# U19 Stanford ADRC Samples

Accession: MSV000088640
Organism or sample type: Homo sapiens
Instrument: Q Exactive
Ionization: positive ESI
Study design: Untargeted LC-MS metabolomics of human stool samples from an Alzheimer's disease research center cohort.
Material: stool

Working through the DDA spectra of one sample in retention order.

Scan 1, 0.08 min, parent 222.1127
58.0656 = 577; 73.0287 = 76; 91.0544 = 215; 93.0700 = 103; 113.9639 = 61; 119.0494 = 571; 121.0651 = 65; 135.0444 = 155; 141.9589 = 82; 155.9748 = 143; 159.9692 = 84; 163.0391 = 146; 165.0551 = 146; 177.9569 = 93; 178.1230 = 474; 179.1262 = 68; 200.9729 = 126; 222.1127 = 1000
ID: Ion formula C12H16NO3+; adduct and structure open.
Annotated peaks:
  222.1127: C12H16NO3+ (precursor)
  178.1230: C11H16NO+ (CO2 lost)
  165.0551: C9H9O3+ (C3H7N lost)
  163.0391: C9H7O3+ (C3H9N lost)
  135.0444: C8H7O2+ (C4H9NO lost)
  121.0651: C8H9O+
  119.0494: C8H7O+
  93.0700: C7H9+
  91.0544: C7H7+
  73.0287: C3H5O2+
  58.0656: C3H8N+

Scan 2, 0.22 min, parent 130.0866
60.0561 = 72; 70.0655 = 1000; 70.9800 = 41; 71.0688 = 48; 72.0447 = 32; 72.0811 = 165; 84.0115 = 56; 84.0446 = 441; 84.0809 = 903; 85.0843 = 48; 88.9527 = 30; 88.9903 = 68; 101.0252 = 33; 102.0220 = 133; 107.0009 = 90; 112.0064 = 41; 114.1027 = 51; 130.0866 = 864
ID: C6H12NO2+; most likely C6H11NO2 as [M+H]+. No structure assigned. Likely class: Carboxylic acids and derivatives.
Annotated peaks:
  130.0866: C6H12NO2+ (precursor)
  84.0809: C5H10N+ (CH2O2 lost)
  84.0446: C4H6NO+ (C2H6O lost)
  72.0811: C4H10N+ (C2H2O2 lost)
  70.0655: C4H8N+ (C2H4O2 lost)
Structure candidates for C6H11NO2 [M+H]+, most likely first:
  Pipecolic acid, O=C(O)C1CCCCN1 (29%)
  something else (71%)

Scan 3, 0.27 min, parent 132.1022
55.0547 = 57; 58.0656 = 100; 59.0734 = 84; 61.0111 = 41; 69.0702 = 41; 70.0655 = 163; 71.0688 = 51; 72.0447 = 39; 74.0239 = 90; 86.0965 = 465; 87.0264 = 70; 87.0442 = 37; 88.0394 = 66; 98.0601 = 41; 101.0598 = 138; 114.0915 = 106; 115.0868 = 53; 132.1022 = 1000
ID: C6H14NO2+; most likely C6H13NO2 as [M+H]+. No structure assigned. Likely class: Carboxylic acids and derivatives.
Annotated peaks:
  132.1022: C6H14NO2+ (precursor)
  114.0915: C6H12NO+ (H2O lost)
  101.0598: C5H9O2+ (CH5N lost)
  98.0601: C5H8NO+ (CH6O lost)
  88.0394: C3H6NO2+ (C3H8 lost)
  87.0442: C4H7O2+ (C2H7N lost)
  86.0965: C5H12N+ (CH2O2 lost)
  74.0239: C2H4NO2+ (C4H10 lost)
  72.0447: C3H6NO+ (C3H8O lost)
  70.0655: C4H8N+ (C2H6O2 lost)
  69.0702: C5H9+ (CH5NO2 lost)
  58.0656: C3H8N+ (C3H6O2 lost)
  55.0547: C4H7+ (C2H7NO2 lost)
Structure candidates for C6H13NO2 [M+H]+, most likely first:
  Leucine, CC(C)CC(N)C(=O)O (7%)
  Isoleucine, CCC(C)C(N)C(=O)O (4%)
  something else (89%)

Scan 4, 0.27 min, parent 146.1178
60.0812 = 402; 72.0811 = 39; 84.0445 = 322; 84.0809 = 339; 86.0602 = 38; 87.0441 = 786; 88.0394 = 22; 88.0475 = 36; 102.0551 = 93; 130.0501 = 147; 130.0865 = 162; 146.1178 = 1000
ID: Ion formula C7H16NO2+; adduct and structure open.
Annotated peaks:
  146.1178: C7H16NO2+ (precursor)
  130.0865: C6H12NO2+ (CH4 lost)
  102.0551: C4H8NO2+ (C3H8 lost)
  87.0441: C4H7O2+ (C3H9N lost)
  86.0602: C4H8NO+ (C3H8O lost)
  84.0809: C5H10N+ (C2H6O2 lost)
  84.0445: C4H6NO+ (C3H10O lost)
  72.0811: C4H10N+ (C3H6O2 lost)
  60.0812: C3H10N+ (C4H6O2 lost)

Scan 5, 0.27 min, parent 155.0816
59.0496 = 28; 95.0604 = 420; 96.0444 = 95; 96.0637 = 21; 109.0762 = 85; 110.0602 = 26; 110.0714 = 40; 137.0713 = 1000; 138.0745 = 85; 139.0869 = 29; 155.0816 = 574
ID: C7H11N2O2+; most likely C7H10N2O2 as [M+H]+. No structure assigned.
Annotated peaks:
  155.0816: C7H11N2O2+ (precursor)
  137.0713: C7H9N2O+ (H2O lost)
  109.0762: C6H9N2+ (CH2O2 lost)
  96.0444: C5H6NO+ (C2H5NO lost)
  95.0604: C5H7N2+ (C2H4O2 lost)
Structure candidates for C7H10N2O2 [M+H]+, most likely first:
  3-(1-methylimidazol-4-yl)propanoic acid, Cn1cnc(CCC(=O)O)c1 (10%)
  something else (90%)

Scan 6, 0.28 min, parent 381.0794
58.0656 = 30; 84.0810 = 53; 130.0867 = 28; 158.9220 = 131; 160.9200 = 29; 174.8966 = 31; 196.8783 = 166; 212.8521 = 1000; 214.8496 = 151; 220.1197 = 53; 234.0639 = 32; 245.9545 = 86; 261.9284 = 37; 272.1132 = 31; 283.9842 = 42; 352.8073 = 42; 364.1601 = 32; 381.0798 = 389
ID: No confident match or formula.

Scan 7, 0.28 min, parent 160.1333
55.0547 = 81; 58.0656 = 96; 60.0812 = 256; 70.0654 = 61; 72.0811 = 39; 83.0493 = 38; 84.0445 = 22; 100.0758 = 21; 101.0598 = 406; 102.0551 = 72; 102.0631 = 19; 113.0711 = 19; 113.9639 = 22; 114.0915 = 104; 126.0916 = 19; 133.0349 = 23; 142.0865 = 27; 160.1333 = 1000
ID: Ion formula C8H18NO2+; adduct and structure open.
Annotated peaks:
  160.1333: C8H18NO2+ (precursor)
  126.0916: C7H12NO+ (CH6O lost)
  114.0915: C6H12NO+ (C2H6O lost)
  102.0551: C4H8NO2+ (C4H10 lost)
  101.0598: C5H9O2+ (C3H9N lost)
  100.0758: C5H10NO+ (C3H8O lost)
  84.0445: C4H6NO+ (C4H12O lost)
  83.0493: C5H7O+ (C3H11NO lost)
  72.0811: C4H10N+ (C4H8O2 lost)
  70.0654: C4H8N+ (C4H10O2 lost)
  60.0812: C3H10N+
  58.0656: C3H8N+
  55.0547: C4H7+

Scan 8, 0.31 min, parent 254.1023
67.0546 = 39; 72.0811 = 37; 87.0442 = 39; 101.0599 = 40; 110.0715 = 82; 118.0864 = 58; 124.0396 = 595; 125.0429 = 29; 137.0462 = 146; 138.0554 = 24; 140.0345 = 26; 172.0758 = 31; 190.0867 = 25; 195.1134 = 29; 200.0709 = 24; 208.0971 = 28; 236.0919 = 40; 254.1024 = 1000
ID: Ion formula C12H16NO5+; adduct and structure open.
Annotated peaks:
  254.1024: C12H16NO5+ (precursor)
  236.0919: C12H14NO4+ (H2O lost)
  208.0971: C11H14NO3+ (CH2O2 lost)
  200.0709: C12H10NO2+ (3 H2O lost)
  190.0867: C11H12NO2+ (CH2O2 + H2O lost)
  172.0758: C11H10NO+ (CH6O4 lost)
  140.0345: C6H6NO3+
  138.0554: C7H8NO2+
  124.0396: C6H6NO2+
  118.0864: C5H12NO2+
  101.0599: C5H9O2+
  87.0442: C4H7O2+
  72.0811: C4H10N+
  67.0546: C5H7+
